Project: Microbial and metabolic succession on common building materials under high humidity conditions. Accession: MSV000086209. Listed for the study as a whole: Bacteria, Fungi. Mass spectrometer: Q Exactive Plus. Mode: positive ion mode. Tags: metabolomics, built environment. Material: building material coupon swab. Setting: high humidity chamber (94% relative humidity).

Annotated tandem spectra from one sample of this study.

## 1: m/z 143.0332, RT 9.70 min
strong (>30%): 79.0182 [C5H3O+ (loss of CH2O2 + H2O)] 125.0230 [C6H5O3+ (loss of H2O)] 143.0334 [C6H7O4+ precursor]
medium (5-30%): 55.0549 [C4H7+ (loss of C2O4)] 69.0452 70.0132 83.0858 88.0234 97.0284 [C5H5O2+ (loss of CH2O2)] 97.1013
Likely formula C6H6O4 ([M+H]+, ion C6H7O4+).
Structure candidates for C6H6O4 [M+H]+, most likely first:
5-hydroxymethyl-2-furancarboxylic acid, O=C(O)c1ccc(CO)o1: 0.35
something else: 0.65

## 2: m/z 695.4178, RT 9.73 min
strong (>30%): 69.0340 [C4H5O+] 97.1013 [C7H13+] 111.0440 [C6H7O2+] 125.0958 [C8H13O+] 129.0543 [C6H9O3+] 271.1530 [C14H23O5+]
medium (5-30%): 55.0186 [C3H3O+] 81.0338 [C5H5O+] 83.0494 [C5H7O+] 143.1064 [C8H15O2+]
Composition C34H63O14+; not identified further. Another ion of the same compound would help confirm this.

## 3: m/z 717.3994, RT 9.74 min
strong (>30%): 297.1661 [C14H26NaO5+] 311.1454 [C14H24NaO6+] 453.2455 [C22H38NaO8+]
medium (5-30%): 125.0959 [C8H13O+] 129.0548 [C6H9O3+] 443.2243 [C20H36NaO9+] 585.3209 [C28H50NaO11+]
weak (<5%): 69.0341 [C4H5O+] 271.1537 [C14H23O5+] 312.1507
Likely formula C34H62O14 ([M+Na]+, ion C34H62NaO14+). Another ion of the same compound would help confirm this.

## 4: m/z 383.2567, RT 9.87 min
strong (>30%): 199.1474 [C15H19+] 201.1632 [C15H21+]
medium (5-30%): 145.1003 [C11H13+] 157.1006 [C12H13+] 159.1157 [C12H15+] 197.1325 [C15H17+] 249.1637 [C19H21+] 291.1735 347.2355 [C25H31O+ (loss of 2 H2O)] 365.2461 [C25H33O2+ (loss of H2O)]
Composition C25H35O3+; not identified further.

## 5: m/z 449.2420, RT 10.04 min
strong (>30%): 130.0648 [C9H8N+] 188.0698 [C11H10NO2+] 403.2375 [C26H31N2O2+ (loss of CH2O2)]
medium (5-30%): 144.0804 [C10H10N+] 146.0599 [C9H8NO+] 262.1797 [C16H24NO2+] 404.2410
weak (<5%): 131.0683
Likely formula C27H32N2O4 ([M+H]+, ion C27H33N2O4+).

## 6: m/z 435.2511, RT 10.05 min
strong (>30%): 95.0857 [C7H11+] 121.1011 [C9H13+] 123.0802 [C8H11O+] 137.0957 [C9H13O+] 145.0645 [C10H9O+] 145.1007 [C11H13+] 157.1007 [C12H13+] 173.0959 [C12H13O+] 231.1373 [C15H19O2+] 339.1572 [C21H23O4+ (loss of C7H12)]
Composition C28H35O4+; not identified further.

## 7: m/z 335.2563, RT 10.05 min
strong (>30%): 67.0548 [C5H7+] 79.0546 [C6H7+] 81.0703 [C6H9+] 93.0702 [C7H9+] 95.0858 [C7H11+] 109.1014 [C8H13+] 335.2544 [C21H35O3+ precursor]
medium (5-30%): 107.0856 [C8H11+] 121.1012 [C9H13+] 135.1167 [C10H15+]
Composition C21H35O3+; not identified further.

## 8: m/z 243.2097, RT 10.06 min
strong (>30%): 243.2099 [C18H27+ precursor]
medium (5-30%): 95.0860 [C7H11+] 133.1012 [C10H13+] 141.0899 145.1010 [C11H13+ (loss of C7H14)] 147.1163 [C11H15+ (loss of C7H12)] 159.1166 [C12H15+ (loss of C6H12)] 161.1317 [C12H17+ (loss of C6H10)] 173.1323 [C13H17+ (loss of C5H10)] 187.1481 [C14H19+ (loss of C4H8)]
Composition C18H27+; not identified further.

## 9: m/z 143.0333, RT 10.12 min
strong (>30%): 125.0231 [C6H5O3+ (loss of H2O)] 143.0336 [C6H7O4+ precursor]
medium (5-30%): 55.0548 [C4H7+ (loss of C2O4)] 69.0453 75.0264 79.0182 [C5H3O+ (loss of CH2O2 + H2O)] 83.0859 97.0286 [C5H5O2+ (loss of CH2O2)] 97.1015 125.0952
Likely formula C6H6O4 ([M+H]+, ion C6H7O4+).
Structure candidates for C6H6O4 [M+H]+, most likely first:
5-hydroxymethyl-2-furancarboxylic acid, O=C(O)c1ccc(CO)o1: 0.35
something else: 0.65

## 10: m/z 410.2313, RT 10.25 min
strong (>30%): 364.2253 [C24H30NO2+ (loss of CH2O2)]
medium (5-30%): 69.0705 [C5H9+] 81.0704 [C6H9+] 95.0857 [C7H11+] 109.1010 [C8H13+] 252.1010 [C16H14NO2+] 365.2285
weak (<5%): 67.0548 [C5H7+] 83.0860 [C6H11+] 105.0701 [C8H9+]
Composition C25H32NO4+; not identified further.

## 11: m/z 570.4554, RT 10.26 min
strong (>30%): 89.0600 [C4H9O2+] 133.0857 [C6H13O3+]
medium (5-30%): 57.0704 [C4H9+] 71.0858 [C5H11+] 87.0444 [C4H7O2+] 148.8135 177.1109 263.8646 350.0839
weak (<5%): 72.9189
Likely formula C29H60O9 ([M+NH4]+, ion C29H64NO9+).
Structure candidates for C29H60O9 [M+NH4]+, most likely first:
CCCCCCCCCCCC(C)OCCOCCOCCOCCOCCOCCOCCOCCO: 0.26
CCCCCCCCCCCCCOCCOCCOCCOCCOCCOCCOCCOCCO: 0.14
CCCCCCCCCCC(CC)OCCOCCOCCOCCOCCOCCOCCOCCO (in silico): 0.04
CCCCCCC(CCCCCC)OCCOCCOCCOCCOCCOCCOCCOCCO (in silico): 0.03
something else: 0.53

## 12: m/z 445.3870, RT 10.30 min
strong (>30%): 67.0548 [C5H7+] 81.0703 [C6H9+] 95.0858 [C7H11+] 109.1014 [C8H13+]
medium (5-30%): 69.0706 [C5H9+] 83.0860 [C6H11+] 97.1016 [C7H13+] 100.1124 123.1165 [C9H15+] 285.2416 [C17H33O3+]
Likely formula C26H52O5 ([M+H]+, ion C26H53O5+).

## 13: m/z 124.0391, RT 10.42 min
strong (>30%): 124.0391 [C6H6NO2+ precursor]
medium (5-30%): 81.0702 96.0448 [C5H6NO+ (loss of CO)] 97.0288 [C5H5O2+ (loss of HCN)]
weak (<5%): 60.9006 107.0862 112.0400
Likely formula C6H5NO2 ([M+H]+, ion C6H6NO2+).
Structure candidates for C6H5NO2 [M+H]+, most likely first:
Isonicotinic acid, O=C(O)c1ccncc1: 0.35
Picolinic acid, O=C(O)c1ccccn1: 0.04
something else: 0.61

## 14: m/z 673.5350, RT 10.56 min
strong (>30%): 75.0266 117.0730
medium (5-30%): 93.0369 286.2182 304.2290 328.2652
Unassigned.

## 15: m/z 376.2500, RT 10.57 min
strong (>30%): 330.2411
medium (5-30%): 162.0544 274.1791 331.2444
No annotation.

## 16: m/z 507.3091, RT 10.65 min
strong (>30%): 81.0701 [C6H9+] 135.0436 [C8H7O2+] 151.0387 [C8H7O3+] 161.0586 [C10H9O2+] 245.1525 [C16H21O2+] 247.0737 247.1683 [C16H23O2+] 249.0894 [C17H13O2+] 261.0898 [C18H13O2+] 489.2987 [C32H41O4+ (loss of H2O)]
Ion formula probably C32H43O5+.

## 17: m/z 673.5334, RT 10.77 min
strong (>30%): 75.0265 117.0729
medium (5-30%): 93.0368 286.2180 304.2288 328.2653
No confident match or formula.

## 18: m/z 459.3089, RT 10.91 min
strong (>30%): 69.0704 [C5H9+] 83.0859 [C6H11+] 149.1320 [C11H17+] 191.1058 [C12H15O2+] 315.2299 [C21H31O2+]
medium (5-30%): 95.0859 [C7H11+] 121.1015 [C9H13+] 163.1477 [C12H19+] 219.2107 [C16H27+] 245.1538 [C16H21O2+]
Composition C28H43O5+; not identified further.

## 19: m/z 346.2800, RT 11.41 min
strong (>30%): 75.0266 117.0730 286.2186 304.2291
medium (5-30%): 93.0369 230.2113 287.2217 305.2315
Unknown.

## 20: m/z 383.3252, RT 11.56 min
strong (>30%): 95.0857 [C7H11+] 156.1378 [C9H18NO+]
medium (5-30%): 55.0548 [C4H7+] 67.0547 [C5H7+] 69.0703 [C5H9+] 81.0702 [C6H9+] 84.0446 [C4H6NO+] 97.1014 [C7H13+] 109.1011 [C8H13+] 175.1471 [C13H19+]
The ion is best explained as C22H43N2O3+.
